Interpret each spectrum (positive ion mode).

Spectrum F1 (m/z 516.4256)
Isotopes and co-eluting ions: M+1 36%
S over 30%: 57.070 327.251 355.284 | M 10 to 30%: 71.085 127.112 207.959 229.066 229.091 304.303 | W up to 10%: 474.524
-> Likely formula C29H54O6 ([M+NH4]+, ion C29H58NO6+). Likely class: Glycerolipids. Estimated probability 0.94. RT = 10.7 min Collision energy 40.
Annotated peaks: 355.284 C21H39O4+ | 127.112 C8H15O+ | 71.085 C5H11+ | 57.070 C4H9+

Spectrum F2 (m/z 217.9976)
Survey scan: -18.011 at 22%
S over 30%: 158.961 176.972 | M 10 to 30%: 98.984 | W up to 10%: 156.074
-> Ion formula C3H10NO6P2+; adduct and structure open. This ion alone may not settle the call. Estimated probability 0.96. RT = 10.6 min Collision energy 40.
Annotated peaks: 176.972 CH7O6P2+ (loss of C2H3N) | 158.961 CH5O5P2+ (loss of C2H5NO)

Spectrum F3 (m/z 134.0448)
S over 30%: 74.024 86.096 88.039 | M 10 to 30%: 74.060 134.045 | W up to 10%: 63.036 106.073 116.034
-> Best structure, with high confidence: Aspartic acid, NC(CC(=O)O)C(=O)O (C4H7NO4, [M+H]+). Likely class: Carboxylic acids and derivatives. Estimated probability 0.95. RT = 10.6 min Collision energy 40.
Annotated peaks: 134.045 C4H8NO4+ precursor | 116.034 C4H6NO3+ (loss of H2O) | 88.039 C3H6NO2+ (loss of CH2O2) | 74.024 C2H4NO2+ (loss of C2H4O2)
Candidates for C4H7NO4 [M+H]+, with the chance of each: Aspartic acid, NC(CC(=O)O)C(=O)O, p=0.95 | something else, p=0.05

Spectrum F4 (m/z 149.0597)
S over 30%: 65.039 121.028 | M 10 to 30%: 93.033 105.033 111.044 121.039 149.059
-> Ion formula C9H9O2+; adduct and structure open. Estimated probability 1.00. RT = 10.5 min Collision energy 40.
Annotated peaks: 149.059 C9H9O2+ precursor | 121.028 C7H5O2+ (loss of C2H4) | 111.044 C6H7O2+ (loss of C3H2) | 105.033 C7H5O+ (loss of C2H4O) | 93.033 C6H5O+ (loss of C3H4O) | 65.039 C5H5+ (loss of C4H4O2)
Candidates for C9H10O3 [M+H-H2O]+, with the chance of each: Ethyl salicylate, CCOC(=O)c1ccccc1O, p=0.20 | 2-Ethoxybenzoic acid, CCOc1ccccc1C(=O)O, p=0.03 | something else, p=0.77

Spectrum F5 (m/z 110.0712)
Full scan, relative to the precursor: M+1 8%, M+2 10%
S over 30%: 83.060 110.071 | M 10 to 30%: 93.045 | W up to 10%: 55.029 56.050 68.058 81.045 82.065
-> Ion formula C5H8N3+; adduct and structure open. Estimated probability 1.00. RT = 10.6 min Collision energy 40.
Annotated peaks: 110.071 C5H8N3+ precursor | 93.045 C5H5N2+ (loss of NH3) | 83.060 C4H7N2+ (loss of HCN) | 81.045 C4H5N2+ (loss of CH3N) | 56.050 C3H6N+ (loss of C2H2N2) | 55.029 C2H3N2+ (loss of C3H5N)

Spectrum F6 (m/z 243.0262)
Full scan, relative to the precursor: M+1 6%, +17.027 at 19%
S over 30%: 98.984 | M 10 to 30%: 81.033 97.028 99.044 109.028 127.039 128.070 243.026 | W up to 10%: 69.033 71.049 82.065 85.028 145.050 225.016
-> Ion formula C6H12O8P+; adduct and structure open. Estimated probability 1.00. RT = 10.5 min Collision energy 40.
Annotated peaks: 243.026 C6H12O8P+ precursor | 225.016 C6H10O7P+ (loss of H2O) | 145.050 C6H9O4+ (loss of H3PO4) | 127.039 C6H7O3+ | 109.028 C6H5O2+ | 99.044 C5H7O2+ | 98.984 H4O4P+ | 97.028 C5H5O2+ | 85.028 C4H5O2+ | 81.033 C5H5O+ | 71.049 C4H7O+ | 69.033 C4H5O+

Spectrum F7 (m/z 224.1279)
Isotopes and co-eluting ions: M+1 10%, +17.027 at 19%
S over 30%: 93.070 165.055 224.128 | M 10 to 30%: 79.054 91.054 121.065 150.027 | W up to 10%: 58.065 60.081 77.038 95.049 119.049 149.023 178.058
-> Ion formula C12H18NO3+; adduct and structure open. Estimated probability 1.00. RT = 10.6 min Collision energy 40.
Annotated peaks: 224.128 C12H18NO3+ precursor | 165.055 C9H9O3+ (loss of C3H9N) | 121.065 C8H9O+ | 119.049 C8H7O+ | 95.049 C6H7O+ | 93.070 C7H9+ | 91.054 C7H7+ | 79.054 C6H7+ | 77.038 C6H5+ | 60.081 C3H10N+ | 58.065 C3H8N+
Candidates for C12H18NO3 [M]+, with the chance of each: tyrosine betaine, C[N+](C)(C)C(Cc1ccc(O)cc1)C(=O)O, p=0.10 | C[N+](C)(C)CC(OC(=O)O)c1ccccc1 (in silico), p=0.05 | something else, p=0.85

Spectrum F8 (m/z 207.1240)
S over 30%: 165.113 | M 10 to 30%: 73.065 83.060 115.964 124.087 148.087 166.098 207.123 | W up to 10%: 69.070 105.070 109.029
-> Ion formula C10H15N4O+; adduct and structure open. Estimated probability 0.95. RT = 10.6 min Collision energy 40.
Annotated peaks: 207.123 C10H15N4O+ precursor | 166.098 C8H12N3O+ (loss of C2H3N) | 165.113 C8H13N4+ (loss of C2H2O) | 148.087 C8H10N3+ (loss of C2H5NO) | 124.087 C6H10N3+ (loss of C4H5NO) | 105.070 C8H9+ | 83.060 C4H7N2+ | 73.065 C4H9O+ | 69.070 C5H9+

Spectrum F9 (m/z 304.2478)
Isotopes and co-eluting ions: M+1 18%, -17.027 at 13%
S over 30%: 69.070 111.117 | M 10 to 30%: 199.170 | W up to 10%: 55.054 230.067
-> Ion formula C16H34NO4+; adduct and structure open. Estimated probability 1.00. RT = 10.6 min Collision energy 40.
Annotated peaks: 199.170 C12H23O2+ | 111.117 C8H15+ | 69.070 C5H9+ | 55.054 C4H7+

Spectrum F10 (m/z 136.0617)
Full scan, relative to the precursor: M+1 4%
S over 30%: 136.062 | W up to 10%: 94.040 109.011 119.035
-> Ion formula C5H6N5+; adduct and structure open. Estimated probability 1.00. RT = 10.6 min Collision energy 40.
Annotated peaks: 136.062 C5H6N5+ precursor | 119.035 C5H3N4+ (loss of NH3) | 94.040 C4H4N3+ (loss of CH2N2)

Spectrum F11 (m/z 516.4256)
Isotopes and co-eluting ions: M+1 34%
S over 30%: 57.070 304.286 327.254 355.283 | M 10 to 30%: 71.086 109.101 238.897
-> Ion formula C29H58NO6+; adduct and structure open. Estimated probability 1.00. RT = 10.5 min Collision energy 40.
Annotated peaks: 355.283 C21H39O4+ | 327.254 C19H35O4+ | 109.101 C8H13+ | 71.086 C5H11+ | 57.070 C4H9+

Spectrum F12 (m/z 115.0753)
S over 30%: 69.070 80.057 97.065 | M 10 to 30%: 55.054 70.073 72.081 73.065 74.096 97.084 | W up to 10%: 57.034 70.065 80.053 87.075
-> Likely formula C6H10O2 ([M+H]+, ion C6H11O2+). Estimated probability 0.96. RT = 10.6 min Collision energy 40.
Annotated peaks: 97.065 C6H9O+ (loss of H2O) | 73.065 C4H9O+ (loss of C2H2O) | 69.070 C5H9+ (loss of CH2O2) | 57.034 C3H5O+ (loss of C3H6O) | 55.054 C4H7+ (loss of C2H4O2)
Candidates for C6H10O2 [M+H]+, with the chance of each: Caprolactone, O=C1CCCCCO1, p=0.25 | Hexane-2,5-dione, CC(=O)CCC(C)=O, p=0.04 | Gamma-Caprolactone, CCC1CCC(=O)O1, p=0.04 | 3,4-hexanedione, CCC(=O)C(=O)CC, p=0.04 | something else, p=0.63

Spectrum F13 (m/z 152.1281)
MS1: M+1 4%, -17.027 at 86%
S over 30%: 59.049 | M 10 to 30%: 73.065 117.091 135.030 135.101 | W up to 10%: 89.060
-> Likely formula C6H14O3 ([M+NH4]+, ion C6H18NO3+). Likely class: Organooxygen compounds. Estimated probability 0.97. RT = 10.7 min Collision energy 40.
Annotated peaks: 135.101 C6H15O3+ (loss of NH3) | 117.091 C6H13O2+ (loss of H2O + NH3) | 89.060 C4H9O2+ (loss of C2H9NO) | 73.065 C4H9O+ (loss of C2H9NO2) | 59.049 C3H7O+ (loss of C3H11NO2)

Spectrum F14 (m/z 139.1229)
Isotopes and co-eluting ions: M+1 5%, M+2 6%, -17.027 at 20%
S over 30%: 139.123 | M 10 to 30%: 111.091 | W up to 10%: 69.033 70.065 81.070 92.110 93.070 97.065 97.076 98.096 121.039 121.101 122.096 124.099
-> Ion formula C8H15N2+; adduct and structure open. Estimated probability 1.00. RT = 10.6 min Collision energy 40.
Annotated peaks: 139.123 C8H15N2+ precursor | 122.096 C8H12N+ (loss of NH3) | 111.091 C6H11N2+ (loss of C2H4) | 98.096 C6H12N+ (loss of C2H3N) | 97.076 C5H9N2+ (loss of C3H6) | 93.070 C7H9+ (loss of CH6N2) | 81.070 C6H9+ (loss of C2H6N2) | 70.065 C4H8N+ (loss of C4H7N)

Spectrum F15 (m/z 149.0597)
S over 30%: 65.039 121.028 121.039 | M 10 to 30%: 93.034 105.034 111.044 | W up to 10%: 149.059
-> Ion formula C9H9O2+; adduct and structure open. Estimated probability 1.00. RT = 10.7 min Collision energy 40.
Annotated peaks: 149.059 C9H9O2+ precursor | 121.028 C7H5O2+ (loss of C2H4) | 111.044 C6H7O2+ (loss of C3H2) | 105.034 C7H5O+ (loss of C2H4O) | 93.034 C6H5O+ (loss of C3H4O) | 65.039 C5H5+ (loss of C4H4O2)
Candidates for C9H10O3 [M+H-H2O]+, with the chance of each: Ethyl salicylate, CCOC(=O)c1ccccc1O, p=0.20 | 2-Ethoxybenzoic acid, CCOc1ccccc1C(=O)O, p=0.03 | something else, p=0.77

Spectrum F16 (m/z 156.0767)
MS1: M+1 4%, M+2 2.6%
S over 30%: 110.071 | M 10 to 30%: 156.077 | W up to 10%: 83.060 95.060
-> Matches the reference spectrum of histidine. Formula C6H9N3O2, ion [M+H]+, structure NC(Cc1cnc[nH]1)C(=O)O. RT = 10.6 min Collision energy 40.
Annotated peaks: 156.077 C6H10N3O2+ precursor | 110.071 C5H8N3+ histidine immonium | 95.060 C5H7N2+ (loss of CH3NO2) | 83.060 C4H7N2+ from *Cc1cnc[nH]1

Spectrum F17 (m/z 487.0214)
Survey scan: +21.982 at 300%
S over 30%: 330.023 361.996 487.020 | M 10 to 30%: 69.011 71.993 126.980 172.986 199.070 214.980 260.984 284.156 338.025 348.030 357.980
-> Unassigned. RT = 10.5 min Collision energy 40.

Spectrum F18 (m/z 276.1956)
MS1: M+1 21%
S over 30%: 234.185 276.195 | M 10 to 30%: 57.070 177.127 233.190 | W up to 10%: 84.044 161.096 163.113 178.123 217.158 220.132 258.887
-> Ion formula C17H26NO2+; adduct and structure open. Estimated probability 0.93. RT = 10.6 min Collision energy 40.
Annotated peaks: 276.195 C17H26NO2+ precursor | 234.185 C15H24NO+ (loss of C2H2O) | 233.190 C16H25O+ (loss of HNCO) | 220.132 C13H18NO2+ (loss of C4H8) | 217.158 C15H21O+ (loss of C2H5NO) | 178.123 C11H16NO+ (loss of C6H10O) | 177.127 C12H17O+ (loss of C5H9NO) | 163.113 C11H15O+ | 161.096 C11H13O+ | 84.044 C4H6NO+ | 57.070 C4H9+

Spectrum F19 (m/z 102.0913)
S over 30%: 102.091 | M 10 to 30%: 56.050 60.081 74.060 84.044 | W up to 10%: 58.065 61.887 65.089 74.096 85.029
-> Ion formula C5H12NO+; adduct and structure open. Estimated probability 1.00. RT = 10.7 min Collision energy 40.
Annotated peaks: 102.091 C5H12NO+ precursor | 74.096 C4H12N+ (loss of CO) | 74.060 C3H8NO+ (loss of C2H4) | 60.081 C3H10N+ (loss of C2H2O) | 58.065 C3H8N+ (loss of C2H4O) | 56.050 C3H6N+ (loss of C2H6O)

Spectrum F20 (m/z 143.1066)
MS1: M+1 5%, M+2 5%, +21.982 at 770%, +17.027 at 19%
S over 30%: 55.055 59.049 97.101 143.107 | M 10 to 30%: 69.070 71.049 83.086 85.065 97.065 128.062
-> Likely formula C8H14O2 ([M+H]+, ion C8H15O2+). Estimated probability 0.76. RT = 10.5 min Collision energy 40.
Annotated peaks: 143.107 C8H15O2+ precursor | 97.101 C7H13+ (loss of CH2O2) | 97.065 C6H9O+ (loss of C2H6O) | 85.065 C5H9O+ (loss of C3H6O) | 83.086 C6H11+ (loss of C2H4O2) | 71.049 C4H7O+ (loss of C4H8O) | 69.070 C5H9+ (loss of C3H6O2) | 59.049 C3H7O+ (loss of C5H8O) | 55.055 C4H7+ (loss of C4H8O2)
Candidates for C8H14O2 [M+H]+, with the chance of each: Cyclohexylacetic acid, O=C(O)CC1CCCCC1, p=0.06 | Cycloheptanecarboxylic acid, O=C(O)C1CCCCCC1, p=0.05 | something else, p=0.89

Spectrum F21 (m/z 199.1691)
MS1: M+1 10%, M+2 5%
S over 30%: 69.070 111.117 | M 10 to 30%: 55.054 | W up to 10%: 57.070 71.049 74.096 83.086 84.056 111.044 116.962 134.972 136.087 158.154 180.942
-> Ion formula C12H23O2+; adduct and structure open. Estimated probability 1.00. RT = 10.5 min Collision energy 40.
Annotated peaks: 111.117 C8H15+ (loss of C4H8O2) | 83.086 C6H11+ | 71.049 C4H7O+ | 69.070 C5H9+ | 57.070 C4H9+ | 55.054 C4H7+

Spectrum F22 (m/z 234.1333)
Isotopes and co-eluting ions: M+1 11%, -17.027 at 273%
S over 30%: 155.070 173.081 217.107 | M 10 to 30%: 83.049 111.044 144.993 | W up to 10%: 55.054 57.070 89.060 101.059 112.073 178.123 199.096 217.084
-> Ion formula C10H20NO5+; adduct and structure open. Estimated probability 1.00. RT = 10.5 min Collision energy 40.
Annotated peaks: 217.107 C10H17O5+ (loss of NH3) | 199.096 C10H15O4+ (loss of H2O + NH3) | 173.081 C8H13O4+ (loss of C2H7NO) | 155.070 C8H11O3+ (loss of C2H9NO2) | 111.044 C6H7O2+ | 101.059 C5H9O2+ | 89.060 C4H9O2+ | 83.049 C5H7O+ | 57.070 C4H9+ | 55.054 C4H7+

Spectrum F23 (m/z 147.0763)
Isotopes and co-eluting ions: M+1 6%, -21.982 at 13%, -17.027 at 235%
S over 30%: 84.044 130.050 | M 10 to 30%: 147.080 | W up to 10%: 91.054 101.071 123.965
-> C5H10N2O3, seen as [M+H]+. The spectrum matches Glutamine, O=C(N)CCC(N)C(=O)O (MSI level 2). RT = 10.6 min Collision energy 40.
Annotated peaks: 130.050 C5H8NO3+ (loss of NH3) | 101.071 C4H9N2O+ (loss of CH2O2) | 84.044 C4H6NO+ (loss of CH5NO2)

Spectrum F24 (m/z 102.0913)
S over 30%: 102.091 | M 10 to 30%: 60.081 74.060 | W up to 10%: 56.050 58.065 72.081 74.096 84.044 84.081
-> Ion formula C5H12NO+; adduct and structure open. Estimated probability 1.00. RT = 10.5 min Collision energy 40.
Annotated peaks: 102.091 C5H12NO+ precursor | 84.081 C5H10N+ (loss of H2O) | 74.096 C4H12N+ (loss of CO) | 74.060 C3H8NO+ (loss of C2H4) | 72.081 C4H10N+ (loss of CH2O) | 60.081 C3H10N+ (loss of C2H2O) | 58.065 C3H8N+ (loss of C2H4O) | 56.050 C3H6N+ (loss of C2H6O)

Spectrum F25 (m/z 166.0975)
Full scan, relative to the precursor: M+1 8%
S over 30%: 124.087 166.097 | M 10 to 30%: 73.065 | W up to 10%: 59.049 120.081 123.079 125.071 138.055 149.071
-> Likely formula C8H11N3O ([M+H]+, ion C8H12N3O+). Estimated probability 0.83. RT = 10.7 min Collision energy 40.
Annotated peaks: 166.097 C8H12N3O+ precursor | 149.071 C8H9N2O+ (loss of NH3) | 125.071 C6H9N2O+ (loss of C2H3N) | 124.087 C6H10N3+ (loss of C2H2O) | 73.065 C4H9O+ (loss of C4H3N3) | 59.049 C3H7O+

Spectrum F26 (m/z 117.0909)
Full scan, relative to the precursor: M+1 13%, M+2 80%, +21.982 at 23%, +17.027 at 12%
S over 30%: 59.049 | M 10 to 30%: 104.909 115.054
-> Ion formula C6H13O2+; adduct and structure open. Estimated probability 1.00. RT = 10.6 min Collision energy 40.
Annotated peaks: 59.049 C3H7O+ (loss of C3H6O)

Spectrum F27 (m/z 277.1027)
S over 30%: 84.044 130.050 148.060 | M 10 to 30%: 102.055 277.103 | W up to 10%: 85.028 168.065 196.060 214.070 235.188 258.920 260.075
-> C10H16N2O7, seen as [M+H]+. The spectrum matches .gamma.-Glutamyl-L-glutamic Acid, NC(CCC(=O)NC(CCC(=O)O)C(=O)O)C(=O)O (MSI level 2). RT = 10.6 min Collision energy 40.
Annotated peaks: 277.103 C10H17N2O7+ precursor | 260.075 C10H14NO7+ (loss of NH3) | 214.070 C9H12NO5+ (loss of CH5NO2) | 196.060 C9H10NO4+ (loss of CH7NO3) | 168.065 C8H10NO3+ | 148.060 C5H10NO4+ from *NC(CCC(=O)O)C(=O)O | 130.050 C5H8NO3+ from *C(=O)CCC(N)C(=O)O | 102.055 C4H8NO2+ from *CCC(N)C(=O)O | 85.028 C4H5O2+ | 84.044 C4H6NO+

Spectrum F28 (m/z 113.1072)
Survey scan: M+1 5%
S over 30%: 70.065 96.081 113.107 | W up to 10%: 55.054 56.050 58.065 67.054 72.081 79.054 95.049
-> Ion formula C6H13N2+; adduct and structure open. Estimated probability 1.00. RT = 10.5 min Collision energy 40.
Annotated peaks: 113.107 C6H13N2+ precursor | 96.081 C6H10N+ (loss of NH3) | 72.081 C4H10N+ (loss of C2H3N) | 70.065 C4H8N+ (loss of C2H5N) | 67.054 C5H7+ (loss of CH6N2) | 58.065 C3H8N+ (loss of C3H5N) | 56.050 C3H6N+ (loss of C3H7N) | 55.054 C4H7+ (loss of C2H6N2)

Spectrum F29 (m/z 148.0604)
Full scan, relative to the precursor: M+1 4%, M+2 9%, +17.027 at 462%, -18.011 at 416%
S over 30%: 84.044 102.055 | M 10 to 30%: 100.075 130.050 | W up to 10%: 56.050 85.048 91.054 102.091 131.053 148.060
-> Neutral formula C5H9NO4 ([M+H]+); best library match glutamic acid, SMILES C(CC(=O)O)C(N)C(=O)O. Co-elutes with F27, which gives this ion as a fragment: possibly formed in the source. RT = 10.6 min Collision energy 40.
Annotated peaks: 148.060 C5H10NO4+ precursor | 130.050 C5H8NO3+ (loss of H2O) | 102.055 C4H8NO2+ (loss of CH2O2) | 84.044 C4H6NO+ (loss of CH2O2 + H2O) | 56.050 C3H6N+ (loss of C2H4O4)

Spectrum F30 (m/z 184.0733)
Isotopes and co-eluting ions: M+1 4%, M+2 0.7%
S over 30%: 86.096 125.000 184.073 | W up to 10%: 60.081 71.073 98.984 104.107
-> Ion formula C5H15NO4P+; adduct and structure open. Estimated probability 1.00. RT = 10.5 min Collision energy 40.
Annotated peaks: 184.073 C5H15NO4P+ precursor | 125.000 C2H6O4P+ (loss of C3H9N) | 104.107 C5H14NO+ (loss of HPO3) | 98.984 H4O4P+ (loss of C5H11N) | 86.096 C5H12N+ (loss of H3PO4) | 60.081 C3H10N+

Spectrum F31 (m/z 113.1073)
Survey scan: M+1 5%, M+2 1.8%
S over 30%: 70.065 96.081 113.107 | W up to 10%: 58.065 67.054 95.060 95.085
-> Ion formula C6H13N2+; adduct and structure open. Estimated probability 1.00. RT = 10.7 min Collision energy 40.
Annotated peaks: 113.107 C6H13N2+ precursor | 96.081 C6H10N+ (loss of NH3) | 70.065 C4H8N+ (loss of C2H5N) | 67.054 C5H7+ (loss of CH6N2) | 58.065 C3H8N+ (loss of C3H5N)

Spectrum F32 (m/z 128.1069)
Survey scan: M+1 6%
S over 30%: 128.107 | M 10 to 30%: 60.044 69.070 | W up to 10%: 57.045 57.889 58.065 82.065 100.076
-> Ion formula C7H14NO+; adduct and structure open. Estimated probability 1.00. RT = 10.6 min Collision energy 40.
Annotated peaks: 128.107 C7H14NO+ precursor | 100.076 C5H10NO+ (loss of C2H4) | 82.065 C5H8N+ (loss of C2H6O) | 69.070 C5H9+ (loss of C2H5NO) | 60.044 C2H6NO+ (loss of C5H8) | 58.065 C3H8N+ (loss of C4H6O)
Candidates for C7H13NO [M+H]+, with the chance of each: N-cyclopentylacetamide, CC(=O)NC1CCCC1, p=0.17 | 2,4,4-trimethyl-5,6-dihydro-1,3-oxazine, CC1=NC(C)(C)CCO1, p=0.04 | something else, p=0.79

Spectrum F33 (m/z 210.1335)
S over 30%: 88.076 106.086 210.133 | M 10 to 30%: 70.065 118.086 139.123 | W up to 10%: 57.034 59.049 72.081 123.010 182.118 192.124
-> Ion formula C8H20NO5+; adduct and structure open. Estimated probability 1.00. RT = 10.6 min Collision energy 40.
Annotated peaks: 210.133 C8H20NO5+ precursor | 192.124 C8H18NO4+ (loss of H2O) | 118.086 C5H12NO2+ (loss of C3H8O3) | 106.086 C4H12NO2+ | 88.076 C4H10NO+ | 72.081 C4H10N+ | 70.065 C4H8N+ | 59.049 C3H7O+ | 57.034 C3H5O+

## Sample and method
Acquired on: Thermo Q Exactive HF-X Orbitrap
Method: data-dependent MS/MS, positive mode
Run type: pooled QC
This injection: chromatography: HILIC; SeQuant ZIC- pHILIC (150 x 2.1mm,5um); material: Brain
Title: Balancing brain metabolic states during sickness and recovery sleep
